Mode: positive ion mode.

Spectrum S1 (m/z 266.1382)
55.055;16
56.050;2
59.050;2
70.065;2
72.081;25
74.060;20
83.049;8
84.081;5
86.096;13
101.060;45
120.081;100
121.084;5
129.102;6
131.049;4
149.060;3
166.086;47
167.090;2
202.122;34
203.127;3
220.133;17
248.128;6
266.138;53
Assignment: The ion is C14H20NO4+. Confidence 1.00. Eluted at 1.0 min.
Assigned peaks: 266.138 C14H20NO4+ (precursor); 248.128 C14H18NO3+ (H2O lost); 220.133 C13H18NO2+ (CH2O2 lost); 202.122 C13H16NO+ (CH2O2 + H2O lost); 166.086 C9H12NO2+; 131.049 C9H7O+; 120.081 C8H10N+; 101.060 C5H9O2+; 86.096 C5H12N+; 84.081 C5H10N+; 83.049 C5H7O+; 74.060 C3H8NO+; 72.081 C4H10N+; 55.055 C4H7+

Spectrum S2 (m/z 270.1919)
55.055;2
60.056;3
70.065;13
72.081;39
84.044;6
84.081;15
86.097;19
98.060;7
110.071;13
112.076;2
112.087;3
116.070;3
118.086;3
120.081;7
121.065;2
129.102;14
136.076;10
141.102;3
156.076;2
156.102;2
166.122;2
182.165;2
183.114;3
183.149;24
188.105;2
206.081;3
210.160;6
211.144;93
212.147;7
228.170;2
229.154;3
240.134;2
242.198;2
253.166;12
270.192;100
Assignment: Likely formula C12H23N5O2 ([M+H]+, ion C12H24N5O2+). Likely class: Carboxylic acids and derivatives. Confidence 0.91. Eluted at 0.7 min.
Assigned peaks: 270.192 C12H24N5O2+ (precursor); 253.166 C12H21N4O2+ (NH3 lost); 211.144 C11H19N2O2+ (CH5N3 lost); 210.160 C11H20N3O+ (CH4N2O lost); 183.149 C10H19N2O+ (C2H5N3O lost); 136.076 C8H10NO+; 129.102 C6H13N2O+; 120.081 C8H10N+; 110.071 C5H8N3+; 98.060 C5H8NO+; 86.097 C5H12N+; 84.081 C5H10N+; 84.044 C4H6NO+; 72.081 C4H10N+; 70.065 C4H8N+
Ranked candidates for C12H23N5O2 [M+H]+: cyclo(L-Leu-Arg), CC(C)CC1NC(=O)C(CCCNC(=N)N)NC1=O (0.36); CCC(C)C1NC(=O)C(CCCNC(=N)N)NC1=O (in silico) (0.08); not listed (0.56)

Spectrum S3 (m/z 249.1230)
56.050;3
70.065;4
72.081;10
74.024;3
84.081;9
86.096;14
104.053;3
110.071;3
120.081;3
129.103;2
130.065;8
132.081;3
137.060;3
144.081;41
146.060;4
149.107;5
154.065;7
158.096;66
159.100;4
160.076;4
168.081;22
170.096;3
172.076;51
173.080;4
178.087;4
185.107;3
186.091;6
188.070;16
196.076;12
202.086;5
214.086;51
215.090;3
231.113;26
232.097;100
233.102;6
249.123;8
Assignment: The ion is C13H17N2O3+. Confidence 0.94. Eluted at 1.0 min.
Assigned peaks: 249.123 C13H17N2O3+ (precursor); 232.097 C13H14NO3+ (NH3 lost); 231.113 C13H15N2O2+ (H2O lost); 214.086 C13H12NO2+ (H2O + NH3 lost); 202.086 C12H12NO2+ (CH5NO lost); 196.076 C13H10NO+ (2 H2O + NH3 lost); 188.070 C11H10NO2+ (C2H7NO lost); 186.091 C12H12NO+ (CH5NO2 lost); 178.087 C10H12NO2+ (C3H5NO lost); 172.076 C11H10NO+ (C2H7NO2 lost); 168.081 C12H10N+ (CH7NO3 lost); 160.076 C10H10NO+ (C3H7NO2 lost); 158.096 C11H12N+ (C2H5NO3 lost); 154.065 C11H8N+ (C2H9NO3 lost); 149.107 C9H13N2+; 144.081 C10H10N+; 130.065 C9H8N+; 86.096 C5H12N+; 84.081 C5H10N+; 72.081 C4H10N+; 70.065 C4H8N+

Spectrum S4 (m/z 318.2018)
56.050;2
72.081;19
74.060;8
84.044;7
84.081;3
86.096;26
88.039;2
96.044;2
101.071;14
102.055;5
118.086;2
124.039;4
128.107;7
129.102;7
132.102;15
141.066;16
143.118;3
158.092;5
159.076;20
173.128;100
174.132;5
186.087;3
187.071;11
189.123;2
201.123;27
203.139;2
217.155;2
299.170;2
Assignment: Likely formula C14H27N3O5 ([M+H]+, ion C14H28N3O5+). Confidence 0.98. Eluted at 0.7 min.
Assigned peaks: 201.123 C9H17N2O3+; 187.071 C7H11N2O4+; 173.128 C8H17N2O2+; 159.076 C6H11N2O3+; 158.092 C6H12N3O2+; 141.066 C6H9N2O2+; 132.102 C6H14NO2+; 129.102 C6H13N2O+; 128.107 C7H14NO+; 124.039 C6H6NO2+; 102.055 C4H8NO2+; 101.071 C4H9N2O+; 86.096 C5H12N+; 84.044 C4H6NO+; 74.060 C3H8NO+; 72.081 C4H10N+
Ranked candidates for C14H27N3O5 [M+H]+: Thr-Val-Val, CC(C)C(NC(=O)C(NC(=O)C(N)C(C)O)C(C)C)C(=O)O (0.16); Ser-Leu-Val, CC(C)CC(NC(=O)C(N)CO)C(=O)NC(C(=O)O)C(C)C (0.03); not listed (0.81)

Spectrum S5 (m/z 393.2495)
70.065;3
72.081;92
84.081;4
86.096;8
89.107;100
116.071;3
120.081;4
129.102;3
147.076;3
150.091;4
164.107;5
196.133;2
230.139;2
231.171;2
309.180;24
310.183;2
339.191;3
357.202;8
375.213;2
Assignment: Likely formula C20H32N4O4 ([M+H]+, ion C20H33N4O4+). Confidence 0.94. Eluted at 0.8 min.
Assigned peaks: 309.180 C16H25N2O4+ (C4H8N2 lost); 164.107 C10H14NO+; 89.107 C4H13N2+; 86.096 C5H12N+; 72.081 C4H10N+

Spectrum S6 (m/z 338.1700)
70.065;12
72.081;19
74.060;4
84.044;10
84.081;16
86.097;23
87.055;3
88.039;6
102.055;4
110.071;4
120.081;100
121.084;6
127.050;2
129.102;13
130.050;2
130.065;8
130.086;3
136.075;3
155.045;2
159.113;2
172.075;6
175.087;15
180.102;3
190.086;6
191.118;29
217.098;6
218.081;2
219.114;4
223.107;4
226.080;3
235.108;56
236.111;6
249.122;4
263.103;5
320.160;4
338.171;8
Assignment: Likely formula C16H23N3O5 ([M+H]+, ion C16H24N3O5+). Confidence 0.94. Eluted at 0.8 min.
Assigned peaks: 338.171 C16H24N3O5+ (precursor); 263.103 C13H15N2O4+ (C3H9NO lost); 249.122 C13H17N2O3+ (C3H7NO2 lost); 235.108 C12H15N2O3+; 223.107 C11H15N2O3+; 219.114 C12H15N2O2+; 217.098 C12H13N2O2+; 191.118 C11H15N2O+; 190.086 C11H12NO2+; 175.087 C10H11N2O+; 172.075 C11H10NO+; 130.065 C9H8N+; 129.102 C6H13N2O+; 120.081 C8H10N+; 102.055 C4H8NO2+; 88.039 C3H6NO2+; 86.097 C5H12N+; 84.081 C5H10N+; 84.044 C4H6NO+; 74.060 C3H8NO+; 72.081 C4H10N+; 70.065 C4H8N+
Ranked candidates for C16H23N3O5 [M+H]+: Ala-Phe-Thr, CC(N)C(=O)NC(Cc1ccccc1)C(=O)NC(C(=O)O)C(C)O (0.09); Phe-Ala-Thr, CC(NC(=O)C(N)Cc1ccccc1)C(=O)NC(C(=O)O)C(C)O (0.04); not listed (0.87)

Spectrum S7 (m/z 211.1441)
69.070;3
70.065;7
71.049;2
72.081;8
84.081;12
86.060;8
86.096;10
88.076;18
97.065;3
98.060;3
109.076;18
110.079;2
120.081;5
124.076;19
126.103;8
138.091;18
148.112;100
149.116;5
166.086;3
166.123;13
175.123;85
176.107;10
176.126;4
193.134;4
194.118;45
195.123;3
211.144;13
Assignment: The ion is C11H19N2O2+. Confidence 0.99. Eluted at 0.8 min.
Assigned peaks: 211.144 C11H19N2O2+ (precursor); 194.118 C11H16NO2+ (NH3 lost); 193.134 C11H17N2O+ (H2O lost); 176.107 C11H14NO+ (H2O + NH3 lost); 175.123 C11H15N2+ (2 H2O lost); 166.123 C10H16NO+ (CH3NO lost); 148.112 C10H14N+ (CH5NO2 lost); 138.091 C8H12NO+ (C3H7NO lost); 124.076 C7H10NO+ (C4H9NO lost); 120.081 C8H10N+ (C3H9NO2 lost); 109.076 C6H9N2+; 88.076 C4H10NO+; 86.096 C5H12N+; 86.060 C4H8NO+; 84.081 C5H10N+; 72.081 C4H10N+; 70.065 C4H8N+

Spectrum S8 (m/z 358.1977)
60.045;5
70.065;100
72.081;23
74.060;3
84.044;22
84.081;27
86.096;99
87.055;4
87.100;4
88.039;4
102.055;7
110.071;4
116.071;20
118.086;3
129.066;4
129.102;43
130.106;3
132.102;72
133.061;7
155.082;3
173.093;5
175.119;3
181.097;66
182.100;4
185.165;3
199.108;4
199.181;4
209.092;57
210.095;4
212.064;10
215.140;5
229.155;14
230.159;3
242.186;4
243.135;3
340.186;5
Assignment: Likely formula C16H27N3O6 ([M+H]+, ion C16H28N3O6+). Confidence 0.98. Eluted at 0.9 min.
Assigned peaks: 340.186 C16H26N3O5+ (H2O lost); 229.155 C11H21N2O3+; 215.140 C10H19N2O3+; 209.092 C10H13N2O3+; 199.108 C9H15N2O3+; 181.097 C9H13N2O2+; 173.093 C7H13N2O3+; 133.061 C4H9N2O3+; 132.102 C6H14NO2+; 129.102 C6H13N2O+; 116.071 C5H10NO2+; 102.055 C4H8NO2+; 88.039 C3H6NO2+; 86.096 C5H12N+; 84.081 C5H10N+; 84.044 C4H6NO+; 72.081 C4H10N+; 70.065 C4H8N+; 60.045 C2H6NO+
Ranked candidates for C16H27N3O6 [M+H]+: Pro-Glu-Ile, CCC(C)C(NC(=O)C(CCC(=O)O)NC(=O)C1CCCN1)C(=O)O (0.12); Glu-Ile-Pro, CCC(C)C(NC(=O)C(N)CCC(=O)O)C(=O)N1CCCC1C(=O)O (0.03); not listed (0.85)

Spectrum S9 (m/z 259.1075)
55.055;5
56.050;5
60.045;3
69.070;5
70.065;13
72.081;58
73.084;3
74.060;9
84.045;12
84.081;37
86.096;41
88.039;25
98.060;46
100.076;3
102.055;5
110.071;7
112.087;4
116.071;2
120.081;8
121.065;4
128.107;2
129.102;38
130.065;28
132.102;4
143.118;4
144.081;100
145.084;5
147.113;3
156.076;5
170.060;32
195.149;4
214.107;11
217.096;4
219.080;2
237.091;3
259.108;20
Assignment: The ion is C14H15N2O3+. Another ion of the same compound would help confirm this. Confidence 0.91. Eluted at 1.0 min.
Assigned peaks: 259.108 C14H15N2O3+ (precursor); 217.096 C12H13N2O2+ (C2H2O lost); 170.060 C11H8NO+ (C3H7NO2 lost); 144.081 C10H10N+; 130.065 C9H8N+; 120.081 C8H10N+; 102.055 C4H8NO2+; 98.060 C5H8NO+; 88.039 C3H6NO2+; 84.081 C5H10N+; 84.045 C4H6NO+; 74.060 C3H8NO+; 72.081 C4H10N+; 70.065 C4H8N+; 69.070 C5H9+; 56.050 C3H6N+; 55.055 C4H7+

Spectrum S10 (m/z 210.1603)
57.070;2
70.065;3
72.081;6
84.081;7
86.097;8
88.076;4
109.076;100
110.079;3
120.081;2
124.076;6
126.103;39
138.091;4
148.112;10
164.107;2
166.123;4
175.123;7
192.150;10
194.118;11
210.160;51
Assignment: Likely formula C11H19N3O ([M+H]+, ion C11H20N3O+). Confidence 0.94. Eluted at 0.8 min.
Assigned peaks: 210.160 C11H20N3O+ (precursor); 192.150 C11H18N3+ (H2O lost); 175.123 C11H15N2+ (H2O + NH3 lost); 148.112 C10H14N+ (CH6N2O lost); 126.103 C6H12N3+ (C5H8O lost); 124.076 C7H10NO+ (C4H10N2 lost); 109.076 C6H9N2+; 88.076 C4H10NO+; 86.097 C5H12N+; 84.081 C5H10N+; 72.081 C4H10N+

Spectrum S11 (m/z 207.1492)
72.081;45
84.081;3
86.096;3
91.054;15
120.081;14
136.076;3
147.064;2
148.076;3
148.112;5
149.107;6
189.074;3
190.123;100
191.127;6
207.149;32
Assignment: Likely formula C12H18N2O ([M+H]+, ion C12H19N2O+). Confidence 0.98. Eluted at 1.0 min.
Assigned peaks: 207.149 C12H19N2O+ (precursor); 190.123 C12H16NO+ (NH3 lost); 149.107 C9H13N2+ (C3H6O lost); 148.112 C10H14N+ (C2H5NO lost); 120.081 C8H10N+ (C4H9NO lost); 91.054 C7H7+; 72.081 C4H10N+
Ranked candidates for C12H18N2O [M+H]+: N-(4-aminobutyl)-2-phenylacetamide, NCCCCNC(=O)Cc1ccccc1 (in silico) (0.22); not listed (0.78)

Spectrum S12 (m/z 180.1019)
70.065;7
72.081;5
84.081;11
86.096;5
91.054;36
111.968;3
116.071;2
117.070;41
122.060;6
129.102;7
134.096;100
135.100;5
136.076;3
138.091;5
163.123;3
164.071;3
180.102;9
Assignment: The ion is C10H14NO2+. May be an in-source fragment. Confidence 1.00. Eluted at 0.9 min.
Assigned peaks: 180.102 C10H14NO2+ (precursor); 138.091 C8H12NO+ (C2H2O lost); 134.096 C9H12N+ (CH2O2 lost); 122.060 C7H8NO+ (C3H6O lost); 117.070 C9H9+ (CH5NO2 lost); 91.054 C7H7+ (C3H7NO2 lost); 84.081 C5H10N+ (C5H4O2 lost); 72.081 C4H10N+; 70.065 C4H8N+

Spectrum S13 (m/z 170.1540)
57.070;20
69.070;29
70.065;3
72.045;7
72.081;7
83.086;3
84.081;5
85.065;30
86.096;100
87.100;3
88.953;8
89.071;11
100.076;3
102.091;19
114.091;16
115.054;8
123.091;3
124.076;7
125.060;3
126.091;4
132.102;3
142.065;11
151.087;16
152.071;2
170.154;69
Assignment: The ion is C10H20NO+. Confidence 1.00. Eluted at 0.9 min.
Assigned peaks: 170.154 C10H20NO+ (precursor); 114.091 C6H12NO+ (C4H8 lost); 102.091 C5H12NO+ (C5H8 lost); 86.096 C5H12N+ (C5H8O lost); 85.065 C5H9O+ (C5H11N lost); 84.081 C5H10N+ (C5H10O lost); 72.081 C4H10N+ (C6H10O lost); 72.045 C3H6NO+ (C7H14 lost); 69.070 C5H9+; 57.070 C4H9+

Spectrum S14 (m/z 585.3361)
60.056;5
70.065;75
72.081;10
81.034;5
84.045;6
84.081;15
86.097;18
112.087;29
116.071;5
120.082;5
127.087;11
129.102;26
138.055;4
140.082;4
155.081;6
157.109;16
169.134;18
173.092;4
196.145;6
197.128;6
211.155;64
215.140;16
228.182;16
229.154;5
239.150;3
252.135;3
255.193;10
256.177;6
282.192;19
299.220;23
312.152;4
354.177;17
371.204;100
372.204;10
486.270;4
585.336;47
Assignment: Likely formula C25H44N8O8 ([M+H]+, ion C25H45N8O8+). Likely class: Polypeptides. Confidence 0.92. Eluted at 0.9 min.
Assigned peaks: 585.336 C25H45N8O8+ (precursor); 371.204 C15H27N6O5+; 354.177 C15H24N5O5+; 312.152 C9H22N5O7+; 299.220 C13H27N6O2+; 256.177 C11H22N5O2+; 255.193 C11H23N6O+; 228.182 C10H22N5O+; 215.140 C10H19N2O3+; 211.155 C10H19N4O+; 197.128 C10H17N2O2+; 196.145 C10H18N3O+; 169.134 C9H17N2O+; 157.109 C6H13N4O+; 155.081 C7H11N2O2+; 138.055 C7H8NO2+; 129.102 C6H13N2O+; 127.087 C6H11N2O+; 120.082 C8H10N+; 116.071 C5H10NO2+; 112.087 C5H10N3+; 86.097 C5H12N+; 84.081 C5H10N+; 84.045 C4H6NO+; 81.034 C5H5O+; 72.081 C4H10N+; 70.065 C4H8N+
Ranked candidates for C25H44N8O8 [M+H]+: CC(C)C(NC(=O)C1CCCN1C(=O)C(CC(=O)O)NC(=O)C(NC(=O)C(N)CCCNC(=N)N)C(C)C)C(=O)O (in silico) (0.16); not listed (0.84)

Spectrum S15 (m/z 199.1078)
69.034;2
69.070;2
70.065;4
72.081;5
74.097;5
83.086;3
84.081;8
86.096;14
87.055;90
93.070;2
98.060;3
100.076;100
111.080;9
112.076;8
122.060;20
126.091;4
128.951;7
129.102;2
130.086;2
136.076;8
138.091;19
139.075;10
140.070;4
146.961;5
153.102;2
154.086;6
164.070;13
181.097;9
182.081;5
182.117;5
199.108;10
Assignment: Best ion formula, uncertain: C9H15N2O3+. Another ion of the same compound would help confirm this. Confidence 0.63. Eluted at 0.8 min.
Assigned peaks: 199.108 C9H15N2O3+ (precursor); 182.081 C9H12NO3+ (NH3 lost); 181.097 C9H13N2O2+ (H2O lost); 164.070 C9H10NO2+ (H2O + NH3 lost); 154.086 C8H12NO2+ (CH3NO lost); 140.070 C7H10NO2+ (C2H5NO lost); 139.075 C8H11O2+ (CH4N2O lost); 138.091 C8H12NO+ (CH3NO2 lost); 136.076 C8H10NO+ (CH5NO2 lost); 126.091 C7H12NO+ (C2H3NO2 lost); 122.060 C7H8NO+ (C2H7NO2 lost); 112.076 C6H10NO+ (C3H5NO2 lost); 111.080 C7H11O+ (C2H4N2O2 lost); 100.076 C5H10NO+ (C4H5NO2 lost); 87.055 C3H7N2O+; 86.096 C5H12N+; 84.081 C5H10N+; 74.097 C4H12N+; 72.081 C4H10N+

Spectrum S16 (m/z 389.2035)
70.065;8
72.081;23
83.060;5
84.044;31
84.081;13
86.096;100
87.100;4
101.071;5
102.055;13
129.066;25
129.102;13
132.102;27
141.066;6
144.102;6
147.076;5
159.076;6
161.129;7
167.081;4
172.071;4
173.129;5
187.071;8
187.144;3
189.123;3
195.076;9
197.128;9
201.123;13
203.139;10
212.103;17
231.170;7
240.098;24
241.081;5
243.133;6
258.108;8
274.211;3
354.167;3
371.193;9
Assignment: Likely formula C16H28N4O7 ([M+H]+, ion C16H29N4O7+). Confidence 0.98. Eluted at 0.7 min.
Assigned peaks: 371.193 C16H27N4O6+ (H2O lost); 258.108 C10H16N3O5+; 241.081 C10H13N2O5+; 240.098 C10H14N3O4+; 231.170 C11H23N2O3+; 212.103 C9H14N3O3+; 203.139 C9H19N2O3+; 201.123 C9H17N2O3+; 197.128 C10H17N2O2+; 195.076 C9H11N2O3+; 187.071 C7H11N2O4+; 173.129 C8H17N2O2+; 172.071 C6H10N3O3+; 167.081 C8H11N2O2+; 161.129 C7H17N2O2+; 159.076 C6H11N2O3+; 147.076 C5H11N2O3+; 144.102 C7H14NO2+; 141.066 C6H9N2O2+; 132.102 C6H14NO2+; 129.102 C6H13N2O+; 129.066 C5H9N2O2+; 102.055 C4H8NO2+; 101.071 C4H9N2O+; 86.096 C5H12N+; 84.081 C5H10N+; 84.044 C4H6NO+; 83.060 C4H7N2+; 72.081 C4H10N+; 70.065 C4H8N+
Ranked candidates for C16H28N4O7 [M+H]+: Gln-Glu-Ile, CCC(C)C(NC(=O)C(CCC(=O)O)NC(=O)C(N)CCC(N)=O)C(=O)O (0.06); Glu-Gln-Ile, CCC(C)C(NC(=O)C(CCC(N)=O)NC(=O)C(N)CCC(=O)O)C(=O)O (0.04); not listed (0.90)

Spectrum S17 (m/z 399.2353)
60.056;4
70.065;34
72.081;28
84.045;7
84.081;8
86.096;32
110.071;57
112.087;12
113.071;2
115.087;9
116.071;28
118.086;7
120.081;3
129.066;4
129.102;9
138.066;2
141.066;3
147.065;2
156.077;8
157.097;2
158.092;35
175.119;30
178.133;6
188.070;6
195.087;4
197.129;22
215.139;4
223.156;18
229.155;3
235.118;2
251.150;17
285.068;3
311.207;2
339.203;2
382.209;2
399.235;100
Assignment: [M+H]+ of C17H30N6O5: Pyroglutamylisoleucylarginine, CCC(C)C(NC(=O)C1CCC(=O)N1)C(=O)NC(CCCN=C(N)N)C(=O)O, or an isomer much like it. Confidence 0.91. Eluted at 0.8 min.
Assigned peaks: 399.235 C17H31N6O5+ (precursor); 251.150 C12H19N4O2+; 229.155 C11H21N2O3+; 223.156 C11H19N4O+; 215.139 C10H19N2O3+; 197.129 C10H17N2O2+; 195.087 C8H11N4O2+; 188.070 C11H10NO2+; 178.133 C10H16N3+; 175.119 C6H15N4O2+; 158.092 C6H12N3O2+; 156.077 C6H10N3O2+; 141.066 C6H9N2O2+; 129.102 C6H13N2O+; 129.066 C5H9N2O2+; 120.081 C8H10N+; 118.086 C5H12NO2+; 116.071 C5H10NO2+; 115.087 C5H11N2O+; 113.071 C5H9N2O+; 112.087 C5H10N3+; 110.071 C5H8N3+; 86.096 C5H12N+; 84.081 C5H10N+; 84.045 C4H6NO+; 72.081 C4H10N+; 70.065 C4H8N+
Ranked candidates: CC(C)CC(NC(=O)C1CCC(=O)N1)C(=O)NC(CCCN=C(N)N)C(=O)O as [M+H]+ (0.10); glutamylleucylarginine, CC(C)CC(NC(=O)C(N)CCC(=O)O)C(=O)NC(CCCN=C(N)N)C(=O)O as [M+H-H2O]+ (0.04); Pyroglutamylisoleucylarginine, CCC(C)C(NC(=O)C1CCC(=O)N1)C(=O)NC(CCCN=C(N)N)C(=O)O as [M+H]+ (0.04); not listed (0.82)

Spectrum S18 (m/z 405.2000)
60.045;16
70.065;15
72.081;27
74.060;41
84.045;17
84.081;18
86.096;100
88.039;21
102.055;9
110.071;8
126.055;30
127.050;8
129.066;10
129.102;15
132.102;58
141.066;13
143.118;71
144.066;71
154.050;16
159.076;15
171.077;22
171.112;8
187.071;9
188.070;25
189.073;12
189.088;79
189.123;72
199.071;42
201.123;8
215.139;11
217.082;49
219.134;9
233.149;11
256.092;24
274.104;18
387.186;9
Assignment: Likely formula C16H28N4O8 ([M+H]+, ion C16H29N4O8+). Confidence 0.98. Eluted at 0.9 min.
Assigned peaks: 387.186 C16H27N4O7+ (H2O lost); 274.104 C10H16N3O6+; 256.092 C10H14N3O5+; 233.149 C10H21N2O4+; 219.134 C9H19N2O4+; 217.082 C8H13N2O5+; 215.139 C10H19N2O3+; 201.123 C9H17N2O3+; 199.071 C8H11N2O4+; 189.123 C8H17N2O3+; 189.088 C7H13N2O4+; 188.070 C11H10NO2+; 187.071 C7H11N2O4+; 171.112 C8H15N2O2+; 171.077 C7H11N2O3+; 159.076 C6H11N2O3+; 154.050 C7H8NO3+; 144.066 C6H10NO3+; 143.118 C7H15N2O+; 141.066 C6H9N2O2+; 132.102 C6H14NO2+; 129.102 C6H13N2O+; 129.066 C5H9N2O2+; 127.050 C5H7N2O2+; 126.055 C6H8NO2+; 110.071 C5H8N3+; 102.055 C4H8NO2+; 88.039 C3H6NO2+; 86.096 C5H12N+; 84.081 C5H10N+; 84.045 C4H6NO+; 74.060 C3H8NO+; 72.081 C4H10N+; 70.065 C4H8N+; 60.045 C2H6NO+

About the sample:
Organism or sample type: Homo sapiens
MS platform: Q Exactive
Preparation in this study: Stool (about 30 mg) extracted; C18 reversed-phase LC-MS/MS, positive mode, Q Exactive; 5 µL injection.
Material: feces
Clinical group: inflammatory bowel disease
Method: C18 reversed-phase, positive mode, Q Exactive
Data set: SEED - Hyperbaric
